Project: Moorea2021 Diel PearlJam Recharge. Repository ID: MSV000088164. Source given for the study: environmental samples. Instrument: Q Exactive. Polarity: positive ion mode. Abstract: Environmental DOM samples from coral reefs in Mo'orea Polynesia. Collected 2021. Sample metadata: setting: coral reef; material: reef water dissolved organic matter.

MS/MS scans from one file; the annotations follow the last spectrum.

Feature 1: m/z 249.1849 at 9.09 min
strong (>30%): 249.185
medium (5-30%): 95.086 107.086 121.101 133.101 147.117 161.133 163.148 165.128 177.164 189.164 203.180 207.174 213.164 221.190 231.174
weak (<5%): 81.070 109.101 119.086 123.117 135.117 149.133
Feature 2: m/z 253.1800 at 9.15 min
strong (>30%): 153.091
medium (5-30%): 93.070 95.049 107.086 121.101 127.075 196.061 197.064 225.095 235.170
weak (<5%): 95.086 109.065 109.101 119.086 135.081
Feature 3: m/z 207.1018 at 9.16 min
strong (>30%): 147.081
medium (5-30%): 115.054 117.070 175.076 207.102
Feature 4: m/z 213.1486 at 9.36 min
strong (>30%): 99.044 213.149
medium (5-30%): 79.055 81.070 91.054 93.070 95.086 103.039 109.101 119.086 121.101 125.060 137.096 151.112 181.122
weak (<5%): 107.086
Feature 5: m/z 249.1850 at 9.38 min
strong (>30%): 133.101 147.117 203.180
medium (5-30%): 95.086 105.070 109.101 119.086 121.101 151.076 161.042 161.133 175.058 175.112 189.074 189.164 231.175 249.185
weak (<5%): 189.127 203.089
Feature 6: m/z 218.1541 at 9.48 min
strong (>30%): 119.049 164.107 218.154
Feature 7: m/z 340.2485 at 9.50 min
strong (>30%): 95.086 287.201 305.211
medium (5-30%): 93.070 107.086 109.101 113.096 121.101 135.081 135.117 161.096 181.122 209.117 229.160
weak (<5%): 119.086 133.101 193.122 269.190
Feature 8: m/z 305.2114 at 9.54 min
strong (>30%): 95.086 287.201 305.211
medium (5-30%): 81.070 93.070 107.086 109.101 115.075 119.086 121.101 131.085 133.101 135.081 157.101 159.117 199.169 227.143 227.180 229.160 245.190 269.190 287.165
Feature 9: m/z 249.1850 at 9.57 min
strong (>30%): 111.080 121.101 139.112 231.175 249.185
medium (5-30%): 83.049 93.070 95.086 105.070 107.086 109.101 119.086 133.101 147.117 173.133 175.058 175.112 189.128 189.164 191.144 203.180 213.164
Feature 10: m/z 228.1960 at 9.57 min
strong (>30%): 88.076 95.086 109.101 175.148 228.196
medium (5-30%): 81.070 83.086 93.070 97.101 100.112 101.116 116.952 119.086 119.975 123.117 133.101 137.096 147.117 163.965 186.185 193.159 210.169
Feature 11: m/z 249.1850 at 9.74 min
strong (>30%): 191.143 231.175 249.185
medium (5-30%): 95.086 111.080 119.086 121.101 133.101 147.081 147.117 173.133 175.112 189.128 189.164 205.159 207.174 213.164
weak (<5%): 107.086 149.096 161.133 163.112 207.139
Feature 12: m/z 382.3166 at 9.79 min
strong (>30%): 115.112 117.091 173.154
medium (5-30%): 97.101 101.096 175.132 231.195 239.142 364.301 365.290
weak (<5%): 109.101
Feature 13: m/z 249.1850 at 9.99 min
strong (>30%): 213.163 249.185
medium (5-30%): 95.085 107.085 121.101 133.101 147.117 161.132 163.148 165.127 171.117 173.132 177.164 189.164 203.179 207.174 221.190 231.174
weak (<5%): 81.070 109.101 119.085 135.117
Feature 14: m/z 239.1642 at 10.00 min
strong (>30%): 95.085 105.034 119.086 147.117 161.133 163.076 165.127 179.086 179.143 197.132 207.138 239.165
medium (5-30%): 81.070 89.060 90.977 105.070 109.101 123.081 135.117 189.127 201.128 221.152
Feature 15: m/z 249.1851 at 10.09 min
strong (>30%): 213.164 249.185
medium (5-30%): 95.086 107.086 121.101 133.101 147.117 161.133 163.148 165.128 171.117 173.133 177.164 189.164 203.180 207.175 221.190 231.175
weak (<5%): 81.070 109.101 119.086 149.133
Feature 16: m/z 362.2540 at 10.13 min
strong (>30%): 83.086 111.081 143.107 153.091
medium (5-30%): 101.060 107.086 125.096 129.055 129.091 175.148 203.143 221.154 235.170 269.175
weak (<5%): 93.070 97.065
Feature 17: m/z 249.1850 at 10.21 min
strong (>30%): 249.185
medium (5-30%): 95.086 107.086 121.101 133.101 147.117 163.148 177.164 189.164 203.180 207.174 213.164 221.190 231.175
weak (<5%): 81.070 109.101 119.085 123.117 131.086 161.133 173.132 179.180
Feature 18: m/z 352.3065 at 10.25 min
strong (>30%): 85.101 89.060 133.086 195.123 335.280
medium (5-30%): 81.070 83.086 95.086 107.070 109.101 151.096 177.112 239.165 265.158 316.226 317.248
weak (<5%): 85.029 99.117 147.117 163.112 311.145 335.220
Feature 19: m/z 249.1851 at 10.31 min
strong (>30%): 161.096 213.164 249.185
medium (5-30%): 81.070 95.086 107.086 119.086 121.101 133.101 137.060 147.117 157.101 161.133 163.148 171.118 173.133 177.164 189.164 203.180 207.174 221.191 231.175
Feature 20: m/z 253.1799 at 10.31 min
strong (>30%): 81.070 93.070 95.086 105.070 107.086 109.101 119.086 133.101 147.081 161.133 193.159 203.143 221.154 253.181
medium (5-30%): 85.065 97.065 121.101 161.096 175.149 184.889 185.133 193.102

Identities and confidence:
1 (249.1849): The ion is C16H25O2+. Confidence 1.00.
Annotated peaks: 249.185 C16H25O2+ (precursor); 231.174 C16H23O+; 221.190 C15H25O+; 213.164 C16H21+; 207.174 C14H23O+; 203.180 C15H23+; 189.164 C14H21+; 177.164 C13H21+; 165.128 C11H17O+; 163.148 C12H19+; 161.133 C12H17+; 149.133 C11H17+; 147.117 C11H15+; 135.117 C10H15+; 133.101 C10H13+; 123.117 C9H15+; 121.101 C9H13+; 119.086 C9H11+; 109.101 C8H13+; 107.086 C8H11+; 95.086 C7H11+; 81.070 C6H9+
2 (253.1800): The ion is C15H25O3+. Confidence 1.00.
Annotated peaks: 235.170 C15H23O2+; 153.091 C9H13O2+; 135.081 C9H11O+; 127.075 C7H11O2+; 121.101 C9H13+; 119.086 C9H11+; 109.101 C8H13+; 109.065 C7H9O+; 107.086 C8H11+; 95.086 C7H11+; 95.049 C6H7O+; 93.070 C7H9+
3 (207.1018): The ion is C12H15O3+. Confidence 1.00.
Annotated peaks: 207.102 C12H15O3+ (precursor); 175.076 C11H11O2+; 147.081 C10H11O+; 117.070 C9H9+; 115.054 C9H7+
4 (213.1486): The ion is C12H21O3+. Confidence 1.00.
Annotated peaks: 213.149 C12H21O3+ (precursor); 181.122 C11H17O2+; 151.112 C10H15O+; 137.096 C9H13O+; 125.060 C7H9O2+; 121.101 C9H13+; 119.086 C9H11+; 109.101 C8H13+; 107.086 C8H11+; 103.039 C4H7O3+; 99.044 C5H7O2+; 95.086 C7H11+; 93.070 C7H9+; 91.054 C7H7+; 81.070 C6H9+; 79.055 C6H7+
5 (249.1850): The ion is C16H25O2+.
Annotated peaks: 249.185 C16H25O2+ (precursor); 231.175 C16H23O+; 203.180 C15H23+; 189.164 C14H21+; 189.127 C13H17O+; 175.112 C12H15O+; 161.133 C12H17+; 151.076 C9H11O2+; 147.117 C11H15+; 133.101 C10H13+; 121.101 C9H13+; 119.086 C9H11+; 109.101 C8H13+; 105.070 C8H9+; 95.086 C7H11+
6 (218.1541): Ion C14H20NO+, likely [M+H]+ of C14H19NO; structure open. Likely class: Benzene and substituted derivatives. Confidence 0.98.
Annotated peaks: 218.154 C14H20NO+ (precursor); 164.107 C10H14NO+; 119.049 C8H7O+
7 (340.2485): Ion C19H34NO4+, likely [M+NH4]+ of C19H30O4; structure open. Confidence 0.97.
Annotated peaks: 305.211 C19H29O3+; 287.201 C19H27O2+; 269.190 C19H25O+; 229.160 C16H21O+; 209.117 C12H17O3+; 193.122 C12H17O2+; 181.122 C11H17O2+; 161.096 C11H13O+; 135.117 C10H15+; 135.081 C9H11O+; 133.101 C10H13+; 121.101 C9H13+; 119.086 C9H11+; 113.096 C7H13O+; 109.101 C8H13+; 107.086 C8H11+; 95.086 C7H11+; 93.070 C7H9+
8 (305.2114): The ion is C19H29O3+. Confidence 1.00.
Annotated peaks: 305.211 C19H29O3+ (precursor); 287.201 C19H27O2+; 269.190 C19H25O+; 245.190 C17H25O+; 229.160 C16H21O+; 227.180 C17H23+; 227.143 C16H19O+; 199.169 C12H23O2+; 159.117 C12H15+; 157.101 C12H13+; 135.081 C9H11O+; 133.101 C10H13+; 131.085 C10H11+; 121.101 C9H13+; 119.086 C9H11+; 115.075 C6H11O2+; 109.101 C8H13+; 107.086 C8H11+; 95.086 C7H11+; 93.070 C7H9+; 81.070 C6H9+
9 (249.1850): Ion C16H25O2+, likely [M+H]+ of C16H24O2; structure open. Confidence 0.97.
Annotated peaks: 249.185 C16H25O2+ (precursor); 231.175 C16H23O+; 213.164 C16H21+; 203.180 C15H23+; 191.144 C13H19O+; 189.164 C14H21+; 189.128 C13H17O+; 175.112 C12H15O+; 173.133 C13H17+; 147.117 C11H15+; 139.112 C9H15O+; 133.101 C10H13+; 121.101 C9H13+; 119.086 C9H11+; 111.080 C7H11O+; 109.101 C8H13+; 107.086 C8H11+; 105.070 C8H9+; 95.086 C7H11+; 93.070 C7H9+; 83.049 C5H7O+
10 (228.1960): The ion is C13H26NO2+. Confidence 1.00.
Annotated peaks: 228.196 C13H26NO2+ (precursor); 193.159 C13H21O+; 186.185 C11H24NO+; 175.148 C13H19+; 147.117 C11H15+; 133.101 C10H13+; 123.117 C9H15+; 119.086 C9H11+; 109.101 C8H13+; 100.112 C6H14N+; 97.101 C7H13+; 95.086 C7H11+; 93.070 C7H9+; 88.076 C4H10NO+; 83.086 C6H11+; 81.070 C6H9+
11 (249.1850): The ion is C16H25O2+.
Annotated peaks: 249.185 C16H25O2+ (precursor); 231.175 C16H23O+; 213.164 C16H21+; 207.174 C14H23O+; 205.159 C14H21O+; 191.143 C13H19O+; 189.164 C14H21+; 189.128 C13H17O+; 175.112 C12H15O+; 173.133 C13H17+; 163.112 C11H15O+; 161.133 C12H17+; 149.096 C10H13O+; 147.117 C11H15+; 147.081 C10H11O+; 133.101 C10H13+; 121.101 C9H13+; 119.086 C9H11+; 111.080 C7H11O+; 107.086 C8H11+; 95.086 C7H11+
12 (382.3166): Ion C19H44NO6+, likely [M+NH4]+ of C19H40O6; structure open. Likely class: Organooxygen compounds.
Possible structures for C19H40O6 [M+NH4]+ (probability): 5,8,11,14-tetramethyl-4,7,10,13,16-pentaoxaicosan-2-ol, CCCCOCC(C)OCC(C)OCC(C)OCC(C)OCC(C)O, p=0.47; CCCCOC(C)COC(C)COC(C)COC(C)COC(C)CO, p=0.11; CC(C)COC(C)COC(C)COC(C)COC(C)COC(C)CO, p=0.09; other, p=0.33
Annotated peaks: 365.290 C19H41O6+; 173.154 C10H21O2+; 117.091 C6H13O2+; 115.112 C7H15O+; 109.101 C8H13+; 101.096 C6H13O+; 97.101 C7H13+
13 (249.1850): Ion C16H25O2+, likely [M+H]+ of C16H24O2; structure open.
Annotated peaks: 249.185 C16H25O2+ (precursor); 231.174 C16H23O+; 221.190 C15H25O+; 213.163 C16H21+; 207.174 C14H23O+; 203.179 C15H23+; 189.164 C14H21+; 177.164 C13H21+; 173.132 C13H17+; 171.117 C13H15+; 165.127 C11H17O+; 163.148 C12H19+; 161.132 C12H17+; 147.117 C11H15+; 135.117 C10H15+; 133.101 C10H13+; 121.101 C9H13+; 119.085 C9H11+; 109.101 C8H13+; 107.085 C8H11+; 95.085 C7H11+; 81.070 C6H9+
14 (239.1642): The ion is C14H23O3+. Confidence 0.99.
Annotated peaks: 239.165 C14H23O3+ (precursor); 207.138 C13H19O2+; 189.127 C13H17O+; 179.143 C12H19O+; 165.127 C11H17O+; 161.133 C12H17+; 147.117 C11H15+; 135.117 C10H15+; 123.081 C8H11O+; 119.086 C9H11+; 109.101 C8H13+; 105.070 C8H9+; 105.034 C7H5O+; 95.085 C7H11+; 81.070 C6H9+
15 (249.1851): The ion is C16H25O2+.
Annotated peaks: 249.185 C16H25O2+ (precursor); 231.175 C16H23O+; 221.190 C15H25O+; 213.164 C16H21+; 207.175 C14H23O+; 203.180 C15H23+; 189.164 C14H21+; 177.164 C13H21+; 173.133 C13H17+; 171.117 C13H15+; 165.128 C11H17O+; 163.148 C12H19+; 161.133 C12H17+; 149.133 C11H17+; 147.117 C11H15+; 133.101 C10H13+; 121.101 C9H13+; 119.086 C9H11+; 109.101 C8H13+; 107.086 C8H11+; 95.086 C7H11+; 81.070 C6H9+
16 (362.2540): Ion C18H36NO6+, likely [M+NH4]+ of C18H32O6; structure open. Confidence 0.95.
Annotated peaks: 269.175 C15H25O4+; 235.170 C15H23O2+; 175.148 C13H19+; 153.091 C9H13O2+; 143.107 C8H15O2+; 129.091 C7H13O2+; 129.055 C6H9O3+; 125.096 C8H13O+; 111.081 C7H11O+; 107.086 C8H11+; 101.060 C5H9O2+; 97.065 C6H9O+; 93.070 C7H9+; 83.086 C6H11+
17 (249.1850): The ion is C16H25O2+. Confidence 1.00.
Annotated peaks: 249.185 C16H25O2+ (precursor); 231.175 C16H23O+; 221.190 C15H25O+; 213.164 C16H21+; 207.174 C14H23O+; 203.180 C15H23+; 189.164 C14H21+; 179.180 C13H23+; 177.164 C13H21+; 173.132 C13H17+; 163.148 C12H19+; 161.133 C12H17+; 147.117 C11H15+; 133.101 C10H13+; 131.086 C10H11+; 123.117 C9H15+; 121.101 C9H13+; 119.085 C9H11+; 109.101 C8H13+; 107.086 C8H11+; 95.086 C7H11+; 81.070 C6H9+
18 (352.3065): Ion C18H42NO5+, likely [M+NH4]+ of C18H38O5; structure open. Confidence 0.96.
Possible structures for C18H38O5 [M+NH4]+ (probability): 2-[2-[2-(2-decoxyethoxy)ethoxy]ethoxy]ethanol, CCCCCCCCCCOCCOCCOCCOCCO, p=0.37; 2-[2-[2-[2-(8-methylnonoxy)ethoxy]ethoxy]ethoxy]ethanol, CC(C)CCCCCCCOCCOCCOCCOCCO, p=0.05; other, p=0.58
Annotated peaks: 335.280 C18H39O5+; 195.123 C8H19O5+; 163.112 C11H15O+; 151.096 C6H15O4+; 147.117 C11H15+; 109.101 C8H13+; 107.070 C4H11O3+; 99.117 C7H15+; 95.086 C7H11+; 85.101 C6H13+; 85.029 C4H5O2+; 83.086 C6H11+; 81.070 C6H9+
19 (249.1851): The ion is C16H25O2+. Confidence 1.00.
Annotated peaks: 249.185 C16H25O2+ (precursor); 231.175 C16H23O+; 221.191 C15H25O+; 213.164 C16H21+; 207.174 C14H23O+; 203.180 C15H23+; 189.164 C14H21+; 177.164 C13H21+; 173.133 C13H17+; 171.118 C13H15+; 163.148 C12H19+; 161.133 C12H17+; 161.096 C11H13O+; 147.117 C11H15+; 137.060 C8H9O2+; 133.101 C10H13+; 121.101 C9H13+; 119.086 C9H11+; 107.086 C8H11+; 95.086 C7H11+; 81.070 C6H9+
20 (253.1799): The ion is C15H25O3+. Confidence 1.00.
Annotated peaks: 253.181 C15H25O3+ (precursor); 221.154 C14H21O2+; 203.143 C14H19O+; 193.159 C13H21O+; 185.133 C14H17+; 175.149 C13H19+; 161.133 C12H17+; 133.101 C10H13+; 121.101 C9H13+; 119.086 C9H11+; 109.101 C8H13+; 107.086 C8H11+; 105.070 C8H9+; 97.065 C6H9O+; 95.086 C7H11+; 93.070 C7H9+; 85.065 C5H9O+; 81.070 C6H9+
